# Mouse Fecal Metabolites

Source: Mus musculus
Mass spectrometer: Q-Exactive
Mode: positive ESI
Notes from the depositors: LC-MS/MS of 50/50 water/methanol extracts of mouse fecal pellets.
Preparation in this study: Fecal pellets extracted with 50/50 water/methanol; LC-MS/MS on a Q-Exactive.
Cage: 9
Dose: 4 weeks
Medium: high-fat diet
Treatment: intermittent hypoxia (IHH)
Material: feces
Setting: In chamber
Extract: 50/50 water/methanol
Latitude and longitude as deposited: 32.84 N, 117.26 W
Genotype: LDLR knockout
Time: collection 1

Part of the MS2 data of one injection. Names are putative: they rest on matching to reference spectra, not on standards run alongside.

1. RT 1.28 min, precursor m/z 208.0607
208.061 : 17% "C10H10NO4+ (precursor)"
163.058 : 13%
162.055 : 100% "C9H8NO2+ loss of CH2O2"
Call: Likely formula C10H9NO4 ([M+H]+, ion C10H10NO4+).

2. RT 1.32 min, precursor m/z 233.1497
190.134 : 24%
187.144 : 18% "C9H19N2O2+ loss of CH2O2"
162.103 : 13%
132.102 : 36% "C6H14NO2+"
95.060 : 17% "C5H7N2+"
86.096 : 78% "C5H12N+"
84.081 : 17% "C5H10N+"
74.060 : 100% "C3H8NO+"
72.081 : 36% "C4H10N+"
70.065 : 14% "C4H8N+"
Call: Composition C10H21N2O4+; not identified further. Class: Carboxylic acids and derivatives.

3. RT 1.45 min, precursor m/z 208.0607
208.061 : 14% "C10H10NO4+ (precursor)"
163.075 : 3%
163.058 : 12%
162.055 : 100% "C9H8NO2+ loss of CH2O2"
149.060 : 6% "C9H9O2+ loss of CHNO2"
Call: Likely formula C10H9NO4 ([M+H]+, ion C10H10NO4+).

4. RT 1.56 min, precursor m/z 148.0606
148.061 : 5% "C5H10NO4+ (precursor)"
130.086 : 12%
130.050 : 25% "C5H8NO3+ loss of H2O"
121.065 : 16%
121.028 : 7%
102.055 : 33% "C4H8NO2+ loss of CH2O2"
85.048 : 5%
84.081 : 30%
84.044 : 100% "C4H6NO+ loss of CH2O2 + H2O"
56.050 : 5% "C3H6N+ loss of C2H4O4"
Call: C5H9NO4, [M+H]+: glutamic acid or an isomer (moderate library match). NC(CCC(=O)O)C(=O)O. Belongs to Carboxylic acids and derivatives.

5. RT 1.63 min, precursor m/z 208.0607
208.060 : 13% "C10H10NO4+ (precursor)"
163.058 : 13%
162.055 : 100% "C9H8NO2+ loss of CH2O2"
Call: Composition C10H10NO4+; not identified further.

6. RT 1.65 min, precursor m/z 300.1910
300.191 : 13% "C14H26N3O4+ (precursor)"
169.097 : 20% "C8H13N2O2+"
157.134 : 45% "C8H17N2O+"
141.102 : 22% "C7H13N2O+"
116.071 : 83% "C5H10NO2+"
114.066 : 15% "C4H8N3O+"
86.096 : 100% "C5H12N+"
84.081 : 27% "C5H10N+"
72.081 : 23% "C4H10N+"
70.065 : 78% "C4H8N+"
Call: Likely formula C14H25N3O4 ([M+H]+, ion C14H26N3O4+). Class: Carboxylic acids and derivatives.
Ranked candidates for C14H25N3O4 [M+H]+: Ala-Ile-Pro, CCC(C)C(NC(=O)C(C)N)C(=O)N1CCCC1C(=O)O 0.50; Ala-Leu-Pro, CC(C)CC(NC(=O)C(C)N)C(=O)N1CCCC1C(=O)O 0.04; Leu-Ala-Pro, CC(C)CC(N)C(=O)NC(C)C(=O)N1CCCC1C(=O)O 0.03; not listed 0.43

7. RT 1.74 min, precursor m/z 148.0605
148.061 : 7% "C5H10NO4+ (precursor)"
130.086 : 22%
130.050 : 28% "C5H8NO3+ loss of H2O"
125.102 : 9%
124.112 : 8%
121.065 : 25%
121.029 : 16%
102.055 : 38% "C4H8NO2+ loss of CH2O2"
84.081 : 53%
84.044 : 100% "C4H6NO+ loss of CH2O2 + H2O"
Call: glutamic acid, NC(CCC(=O)O)C(=O)O; C5H9NO4, [M+H]+. No standard was run. Class: Carboxylic acids and derivatives.
Ranked candidates for C5H9NO4 [M+H]+: glutamic acid, NC(CCC(=O)O)C(=O)O 0.95; not listed 0.05

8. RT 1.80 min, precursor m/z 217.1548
217.155 : 8% "C10H21N2O3+ (precursor)"
160.076 : 5%
157.133 : 15% "C8H17N2O+ loss of C2H4O2"
147.121 : 11%
146.118 : 100% "C7H16NO2+ loss of C3H5NO"
144.081 : 22%
87.100 : 5%
86.096 : 81% "C5H12N+"
84.081 : 8% "C5H10N+"
72.081 : 81% "C4H10N+"
Call: Likely formula C10H20N2O3 ([M+H]+, ion C10H21N2O3+). Class: Carboxylic acids and derivatives.
Ranked candidates for C10H20N2O3 [M+H]+: Valylvaline, CC(C)C(N)C(=O)NC(C(=O)O)C(C)C 0.17; not listed 0.83

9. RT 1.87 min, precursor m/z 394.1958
341.151 : 12% "C19H21N2O4+ loss of 2 H2O + NH3"
233.165 : 27% "C14H21N2O+"
136.062 : 12%
129.102 : 11% "C6H13N2O+"
120.081 : 65% "C8H10N+"
116.071 : 10% "C5H10NO2+"
86.096 : 100% "C5H12N+"
84.081 : 18% "C5H10N+"
72.081 : 19% "C4H10N+"
70.065 : 20% "C4H8N+"
Call: Likely formula C19H27N3O6 ([M+H]+, ion C19H28N3O6+). Class: Carboxylic acids and derivatives.
Ranked candidates for C19H27N3O6 [M+H]+: Ile-Phe-Asp, CCC(C)C(N)C(=O)NC(Cc1ccccc1)C(=O)NC(CC(=O)O)C(=O)O 0.51; Leu-Phe-Asp, CC(C)CC(N)C(=O)NC(Cc1ccccc1)C(=O)NC(CC(=O)O)C(=O)O 0.09; not listed 0.40

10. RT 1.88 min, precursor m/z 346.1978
329.113 : 35%
311.102 : 19%
215.103 : 20% "C9H15N2O4+"
201.124 : 21% "C9H17N2O3+"
187.108 : 49% "C8H15N2O3+"
136.062 : 34%
86.096 : 90% "C5H12N+"
84.081 : 29% "C5H10N+"
72.081 : 100% "C4H10N+"
70.065 : 23% "C4H8N+"
Call: Likely formula C15H27N3O6 ([M+H]+, ion C15H28N3O6+).

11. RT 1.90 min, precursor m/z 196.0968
196.099 : 30% "C10H14NO3+ (precursor)"
179.070 : 100% "C10H11O3+ loss of NH3"
178.053 : 22%
156.066 : 22% "C7H10NO3+ loss of C3H4"
151.076 : 26% "C9H11O2+ loss of CH3NO"
137.060 : 30% "C8H9O2+ loss of C2H5NO"
123.068 : 36%
123.044 : 27% "C7H7O2+ loss of C3H7NO"
120.081 : 27% "C8H10N+ loss of C2H4O3"
84.081 : 51% "C5H10N+"
Call: Likely formula C10H13NO3 ([M+H]+, ion C10H14NO3+).
Ranked candidates for C10H13NO3 [M+H]+: Metyrosine, CC(N)(Cc1ccc(O)cc1)C(=O)O 0.20; 2-amino-3-(4-methoxyphenyl)propanoic acid, COc1ccc(CC(N)C(=O)O)cc1 0.05; 2-(4-methoxyanilino)propanoic acid, COc1ccc(NC(C)C(=O)O)cc1 0.03; 3-methyl-tyrosine, Cc1cc(CC(N)C(=O)O)ccc1O 0.03; not listed 0.69

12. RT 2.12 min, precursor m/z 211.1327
211.136 : 20%
193.123 : 28% "C12H17O2+ loss of H2O"
155.070 : 18% "C8H11O3+ loss of C4H8"
151.112 : 54% "C10H15O+ loss of C2H4O2"
147.117 : 25% "C11H15+ loss of CH2O2 + H2O"
134.105 : 13%
133.101 : 100% "C10H13+ loss of C2H6O3"
105.070 : 14% "C8H9+"
91.054 : 14% "C7H7+"
69.070 : 13% "C5H9+"
Call: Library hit: Jasmonic acid; C12H18O3; [M+H]+; CCC=CCC1C(=O)CCC1CC(=O)O. Belongs to Fatty Acyls.

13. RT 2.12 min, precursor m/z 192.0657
192.066 : 3% "C10H10NO3+ (precursor)"
175.112 : 4%
174.055 : 5% "C10H8NO2+ loss of H2O"
147.117 : 4%
147.064 : 12%
146.060 : 100% "C9H8NO+ loss of CH2O2"
133.101 : 58%
131.086 : 5%
105.070 : 5% "C8H9+ loss of C2HNO3"
91.054 : 7% "C7H7+"
Call: Likely formula C10H9NO3 ([M+H]+, ion C10H10NO3+).
Ranked candidates for C10H9NO3 [M+H]+: 5-hydroxyindole-3-acetic acid, O=C(O)Cc1c[nH]c2ccc(O)cc12 0.43; (2-oxo-2,3-dihydro-1H-indol-3-yl)acetic acid, O=C(O)CC1C(O)=Nc2ccccc21 0.12; not listed 0.45

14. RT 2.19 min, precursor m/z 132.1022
122.019 : 6%
107.025 : 4%
106.065 : 5%
105.070 : 17%
99.003 : 3%
91.054 : 12%
87.100 : 8%
86.096 : 100% "C5H12N+ loss of CH2O2"
69.070 : 4% "C5H9+ loss of CH5NO2"
Call: Composition C6H14NO2+; not identified further. Class: Carboxylic acids and derivatives. May be an in-source fragment.

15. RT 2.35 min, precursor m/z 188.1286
161.096 : 66%
143.086 : 12%
133.101 : 16%
132.081 : 13%
118.086 : 50% "C5H12NO2+ loss of C4H6O"
117.070 : 13% "C9H9+ loss of H9NO3"
91.054 : 15% "C7H7+ loss of C2H11NO3"
86.096 : 23% "C5H12N+"
72.081 : 100% "C4H10N+"
71.049 : 16% "C4H7O+"
Call: Likely formula C9H17NO3 ([M+H]+, ion C9H18NO3+). Class: Carboxylic acids and derivatives.
Ranked candidates for C9H17NO3 [M+H]+: 2-(butanoylamino)pentanoic acid, CCCC(=O)NC(CCC)C(=O)O 0.21; 3-methyl-2-(2-methylpropanoylamino)butanoic acid, CC(C)C(=O)NC(C(=O)O)C(C)C 0.04; 2-(2-methylpropanoylamino)pentanoic acid, CCCC(NC(=O)C(C)C)C(=O)O 0.04; not listed 0.71

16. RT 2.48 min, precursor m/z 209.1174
209.117 : 27% "C12H17O3+ (precursor)"
193.086 : 100% "C11H13O3+ loss of CH4"
165.091 : 54% "C10H13O2+ loss of C2H4O"
163.148 : 30%
149.096 : 43% "C10H13O+ loss of C2H4O2"
149.060 : 85% "C9H9O2+ loss of C3H8O"
131.086 : 58% "C10H11+ loss of C2H6O3"
123.044 : 46% "C7H7O2+ loss of C5H10O"
121.101 : 33%
107.086 : 50% "C8H11+"
Call: Composition C12H17O3+; not identified further.

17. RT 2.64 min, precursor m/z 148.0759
148.076 : 100% "C9H10NO+ (precursor)"
130.065 : 5% "C9H8N+ loss of H2O"
120.081 : 2% "C8H10N+ loss of CO"
107.068 : 1%
106.065 : 13% "C7H8N+ loss of C2H2O"
103.054 : 1% "C8H7+ loss of CH3NO"
94.065 : 1% "C6H8N+ loss of C3H2O"
Call: Composition C9H10NO+; not identified further. May be an in-source fragment.

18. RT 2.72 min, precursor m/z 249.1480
249.148 : 100% "C15H21O3+ (precursor)"
231.138 : 12% "C15H19O2+ loss of H2O"
178.095 : 4%
177.091 : 33% "C11H13O2+ loss of C4H8O"
145.101 : 4% "C11H13+"
131.086 : 9% "C10H11+"
130.065 : 6%
119.086 : 4% "C9H11+"
91.054 : 5% "C7H7+"
81.070 : 5% "C6H9+"
Call: Precursor ion composition C15H21O3+; no structure assigned.

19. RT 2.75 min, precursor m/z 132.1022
122.019 : 8%
105.070 : 11%
99.003 : 5%
97.009 : 4%
91.054 : 4%
87.100 : 7%
86.096 : 100% "C5H12N+ loss of CH2O2"
69.070 : 4% "C5H9+ loss of CH5NO2"
Call: Likely formula C6H13NO2 ([M+H]+, ion C6H14NO2+). Class: Carboxylic acids and derivatives.
Ranked candidates for C6H13NO2 [M+H]+: Leucine, CC(C)CC(N)C(=O)O 0.15; Isoleucine, CCC(C)C(N)C(=O)O 0.04; Norleucine, CCCCC(N)C(=O)O 0.04; not listed 0.77

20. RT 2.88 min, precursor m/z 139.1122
139.112 : 100% "C9H15O+ (precursor)"
121.101 : 53%
97.065 : 41% "C6H9O+ loss of C3H6"
95.086 : 65% "C7H11+ loss of C2H4O"
95.049 : 43% "C6H7O+ loss of C3H8"
93.070 : 84% "C7H9+ loss of C2H6O"
81.070 : 55% "C6H9+ loss of C3H6O"
79.054 : 35% "C6H7+ loss of C3H8O"
69.070 : 73% "C5H9+ loss of C4H6O"
55.055 : 33% "C4H7+ loss of C5H8O"
Call: Composition C9H15O+; not identified further.

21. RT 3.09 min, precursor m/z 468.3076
468.307 : 42% "C24H42N3O6+ (precursor)"
344.173 : 3%
157.081 : 6%
156.077 : 100% "C6H10N3O2+"
111.075 : 4%
110.071 : 74% "C5H8N3+"
95.060 : 4% "C5H7N2+"
Call: Likely formula C24H41N3O6 ([M+H]+, ion C24H42N3O6+). Class: Carboxylic acids and derivatives.

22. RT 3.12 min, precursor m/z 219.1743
219.174 : 100% "C15H23O+ (precursor)"
204.146 : 3%
203.143 : 17% "C14H19O+ loss of CH4"
175.148 : 1% "C13H19+ loss of C2H4O"
161.132 : 2% "C12H17+ loss of C3H6O"
133.101 : 1% "C10H13+ loss of C5H10O"
121.101 : 2%
119.086 : 1% "C9H11+"
93.070 : 1% "C7H9+"
81.070 : 1% "C6H9+"
Call: Composition C15H23O+; not identified further.

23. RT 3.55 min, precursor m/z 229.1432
229.143 : 81% "C12H21O4+ (precursor)"
175.112 : 20% "C12H15O+ loss of 3 H2O"
165.128 : 42% "C11H17O+ loss of CH2O2 + H2O"
157.101 : 18% "C12H13+ loss of H8O4"
148.120 : 15%
147.117 : 100% "C11H15+ loss of CH6O4"
123.117 : 22% "C9H15+"
119.086 : 17% "C9H11+"
105.070 : 18% "C8H9+"
81.070 : 27% "C6H9+"
Call: Composition C12H21O4+; not identified further.

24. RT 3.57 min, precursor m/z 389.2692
371.258 : 57% "C24H35O3+ loss of H2O"
353.248 : 86% "C24H33O2+ loss of 2 H2O"
335.237 : 32% "C24H31O+ loss of 3 H2O"
159.117 : 34% "C12H15+"
157.101 : 31% "C12H13+"
149.023 : 100% "C8H5O3+"
121.101 : 27%
107.086 : 27% "C8H11+"
95.086 : 39% "C7H11+"
81.070 : 34% "C6H9+"
Call: Composition C24H37O4+; not identified further. Class: Steroids and steroid derivatives.

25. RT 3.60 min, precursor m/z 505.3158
301.179 : 63%
261.148 : 96%
197.133 : 87% "C15H17+"
177.130 : 60%
173.133 : 74% "C13H17+"
159.117 : 94% "C12H15+"
145.101 : 100% "C11H13+"
133.103 : 74%
119.086 : 69% "C9H11+"
95.087 : 61% "C7H11+"
Call: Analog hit: Platicodigenin | CC1(C)CCC2(C(=O)O)C(O)CC3(C)C(=CCC4C5(C)CC(O)C(O)C(CO)(CO)C5CCC43C)C2C1 | [M+H]+ | delta -16.0313 | -CH4. Ion C29H45O7+, neutral C29H44O7. Treat the relationship as a lead only.

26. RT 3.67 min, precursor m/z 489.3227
187.148 : 35% "C14H19+"
173.133 : 69% "C13H17+"
171.117 : 30% "C13H15+"
161.132 : 100% "C12H17+"
159.117 : 63% "C12H15+"
145.101 : 44% "C11H13+"
133.101 : 41% "C10H13+"
131.086 : 30% "C10H11+"
119.086 : 43% "C9H11+"
95.086 : 38% "C7H11+"
Call: Level 3: related to the [M+H-H2O]+ ion of Arjungenin, CC1(C)CCC2(C(=O)O)CCC3(C)C(=CCC4C5(C)CC(O)C(O)C(C)(CO)C5CCC43C)C2C1O, with +O -CH2 (+1.9793 Da). That gives C29H45O6+. The scaffold is a hypothesis.

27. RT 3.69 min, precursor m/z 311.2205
293.210 : 74% "C18H29O3+ loss of H2O"
275.200 : 100% "C18H27O2+ loss of 2 H2O"
133.101 : 43% "C10H13+"
121.101 : 55%
109.101 : 47% "C8H13+"
107.086 : 47% "C8H11+"
95.086 : 71% "C7H11+"
93.070 : 47% "C7H9+"
81.070 : 74% "C6H9+"
67.055 : 46% "C5H7+"
Call: Composition C18H31O4+; not identified further.

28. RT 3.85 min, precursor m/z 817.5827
374.277 : 28%
373.273 : 100% "C24H37O3+"
356.266 : 14%
355.263 : 49% "C24H35O2+"
261.184 : 13% "C17H25O2+"
247.169 : 13% "C16H23O2+"
159.117 : 8% "C12H15+"
147.117 : 9% "C11H15+"
133.101 : 7% "C10H13+"
107.085 : 9% "C8H11+"
Call: Composition C48H81O10+; not identified further. Class: Steroids and steroid derivatives.
Ranked candidates for C24H40O5 [2M+H]+: cholic acid, CC(CCC(=O)O)C1CCC2C3C(O)CC4CC(O)CCC4(C)C3CC(O)C12C 0.30; not listed 0.70

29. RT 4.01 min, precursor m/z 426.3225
373.273 : 43% "C24H37O3+ loss of 2 H2O + NH3"
356.267 : 37%
355.263 : 100% "C24H35O2+ loss of H9NO3"
337.252 : 29% "C24H33O+ loss of H11NO4"
173.133 : 17% "C13H17+"
161.132 : 18% "C12H17+"
159.119 : 28%
132.079 : 36%
95.086 : 16% "C7H11+"
81.070 : 17% "C6H9+"
Call: [M+NH4]+ of C24H40O5: cholic acid, CC(CCC(=O)O)C1CCC2C3C(O)CC4CC(O)CCC4(C)C3CC(O)C12C, or an isomer much like it. Class: Steroids and steroid derivatives.
Ranked candidates for C24H40O5 [M+NH4]+: cholic acid, CC(CCC(=O)O)C1CCC2C3C(O)CC4CC(O)CCC4(C)C3CC(O)C12C 0.44; Muricholic acid, CC(CCC(=O)O)C1CCC2C3C(O)C(O)C4CC(O)CCC4(C)C3CCC12C 0.10; CC(CCC(=O)O)C1C(O)CC2C3C(O)CC4CCCCC4(C)C3CC(O)C21C 0.07; CC(CCC(=O)O)C1CC(O)C2C3CCC4CC(O)CCC4(C)C3C(O)CC12C 0.05; 1,3,12-Trihydroxycholan-24-oic acid, CC(CCC(=O)O)C1CCC2C3CCC4CC(O)CC(O)C4(C)C3CC(O)C12C 0.04; not listed 0.30

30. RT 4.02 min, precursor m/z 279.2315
279.231 : 71% "C18H31O2+ (precursor)"
137.133 : 20% "C10H17+"
123.117 : 24% "C9H15+"
113.096 : 18% "C7H13O+"
109.101 : 38% "C8H13+"
107.086 : 19% "C8H11+"
95.085 : 93% "C7H11+"
93.070 : 17% "C7H9+"
81.070 : 100% "C6H9+"
67.055 : 70% "C5H7+"
Call: Composition C18H31O2+; not identified further. Class: Fatty Acyls.
